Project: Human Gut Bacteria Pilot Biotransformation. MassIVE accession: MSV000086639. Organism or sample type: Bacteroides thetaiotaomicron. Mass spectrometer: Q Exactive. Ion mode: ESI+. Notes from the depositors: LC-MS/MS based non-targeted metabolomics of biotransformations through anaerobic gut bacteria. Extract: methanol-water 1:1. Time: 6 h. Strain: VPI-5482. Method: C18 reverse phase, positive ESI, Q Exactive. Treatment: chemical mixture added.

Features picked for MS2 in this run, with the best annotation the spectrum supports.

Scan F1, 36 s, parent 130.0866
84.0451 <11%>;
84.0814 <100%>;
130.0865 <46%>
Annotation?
The ion is C6H12NO2+. Possibly formed in the source.
Assigned peaks: 130.0865 C6H12NO2+ (precursor); 84.0814 C5H10N+ loss of CH2O2; 84.0451 C4H6NO+ loss of C2H6O

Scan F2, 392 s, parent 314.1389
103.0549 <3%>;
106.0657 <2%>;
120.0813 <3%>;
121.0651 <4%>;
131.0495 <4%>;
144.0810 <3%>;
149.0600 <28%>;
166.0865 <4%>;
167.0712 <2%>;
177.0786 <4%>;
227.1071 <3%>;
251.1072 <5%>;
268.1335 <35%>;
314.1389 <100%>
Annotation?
The ion is C18H20NO4+.
Assigned peaks: 314.1389 C18H20NO4+ (precursor); 268.1335 C17H18NO2+ loss of CH2O2; 251.1072 C17H15O2+ loss of CH5NO2; 227.1071 C15H15O2+ loss of C3H5NO2; 177.0786 C10H11NO2+•; 167.0712 C9H11O3+; 166.0865 C9H12NO2+; 149.0600 C9H9O2+; 144.0810 C10H10N+; 131.0495 C9H7O+; 121.0651 C8H9O+; 120.0813 C8H10N+; 106.0657 C7H8N+; 103.0549 C8H7+

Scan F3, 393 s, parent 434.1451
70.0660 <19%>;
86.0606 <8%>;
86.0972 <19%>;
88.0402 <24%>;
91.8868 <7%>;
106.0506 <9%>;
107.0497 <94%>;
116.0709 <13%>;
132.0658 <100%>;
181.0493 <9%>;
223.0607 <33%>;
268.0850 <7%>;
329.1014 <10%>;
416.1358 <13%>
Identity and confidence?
Tentative composition C21H24NO9+.
Assigned peaks: 416.1358 C21H22NO8+ loss of H2O; 223.0607 C11H11O5+; 181.0493 C9H9O4+; 132.0658 C5H10NO3+; 116.0709 C5H10NO2+; 107.0497 C7H7O+; 106.0506 C3H8NO3+; 88.0402 C3H6NO2+; 86.0972 C5H12N+; 86.0606 C4H8NO+; 70.0660 C4H8N+

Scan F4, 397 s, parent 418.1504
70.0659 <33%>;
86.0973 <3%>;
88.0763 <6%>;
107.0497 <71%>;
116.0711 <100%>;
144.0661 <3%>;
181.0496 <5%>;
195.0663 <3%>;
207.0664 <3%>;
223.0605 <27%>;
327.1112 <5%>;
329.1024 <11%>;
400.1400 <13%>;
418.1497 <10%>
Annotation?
The ion is C21H24NO8+.
Assigned peaks: 418.1497 C21H24NO8+ (precursor); 400.1400 C21H22NO7+ loss of H2O; 329.1024 C18H17O6+ loss of C3H7NO2; 223.0605 C11H11O5+; 181.0496 C9H9O4+; 116.0711 C5H10NO2+; 107.0497 C7H7O+; 88.0763 C4H10NO+; 70.0659 C4H8N+

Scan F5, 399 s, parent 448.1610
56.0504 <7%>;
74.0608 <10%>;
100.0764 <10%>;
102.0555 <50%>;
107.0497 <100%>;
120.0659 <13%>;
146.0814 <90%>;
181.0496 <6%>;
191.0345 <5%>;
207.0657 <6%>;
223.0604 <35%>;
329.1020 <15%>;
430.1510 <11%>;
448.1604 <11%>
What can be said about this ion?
The ion is C22H26NO9+.
Assigned peaks: 448.1604 C22H26NO9+ (precursor); 430.1510 C22H24NO8+ loss of H2O; 329.1020 C18H17O6+; 223.0604 C11H11O5+; 207.0657 C11H11O4+; 191.0345 C10H7O4+; 181.0496 C9H9O4+; 146.0814 C6H12NO3+; 120.0659 C4H10NO3+; 107.0497 C7H7O+; 102.0555 C4H8NO2+; 100.0764 C5H10NO+; 74.0608 C3H8NO+; 56.0504 C3H6N+

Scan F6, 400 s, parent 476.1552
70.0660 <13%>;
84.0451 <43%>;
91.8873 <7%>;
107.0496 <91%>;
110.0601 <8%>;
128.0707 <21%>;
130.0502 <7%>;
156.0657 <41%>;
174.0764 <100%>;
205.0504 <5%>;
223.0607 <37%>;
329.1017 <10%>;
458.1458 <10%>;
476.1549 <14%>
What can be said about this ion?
The ion is best explained as C23H26NO10+.
Assigned peaks: 476.1549 C23H26NO10+ (precursor); 458.1458 C23H24NO9+ loss of H2O; 329.1017 C18H17O6+; 223.0607 C11H11O5+; 205.0504 C11H9O4+; 174.0764 C7H12NO4+; 156.0657 C7H10NO3+; 130.0502 C5H8NO3+; 128.0707 C6H10NO2+; 110.0601 C6H8NO+; 107.0496 C7H7O+; 84.0451 C4H6NO+; 70.0660 C4H8N+

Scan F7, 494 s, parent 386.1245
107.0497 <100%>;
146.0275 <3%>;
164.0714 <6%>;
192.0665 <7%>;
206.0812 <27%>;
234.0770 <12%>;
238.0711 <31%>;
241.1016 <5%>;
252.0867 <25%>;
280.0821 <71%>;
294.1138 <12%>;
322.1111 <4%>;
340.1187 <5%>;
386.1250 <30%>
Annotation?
Formula C20H19NO7 ([M+H]+), rings plus double bonds: 12. No structure assigned.
Assigned peaks: 386.1250 C20H20NO7+ (precursor); 340.1187 C19H18NO5+ loss of CH2O2; 294.1138 C18H16NO3+ loss of C2H4O4; 280.0821 C13H14NO6+; 252.0867 C12H14NO5+; 241.1016 C19H13+; 238.0711 C11H12NO5+; 234.0770 C12H12NO4+; 206.0812 C11H12NO3+; 192.0665 C10H10NO3+; 164.0714 C9H10NO2+; 107.0497 C7H7O+
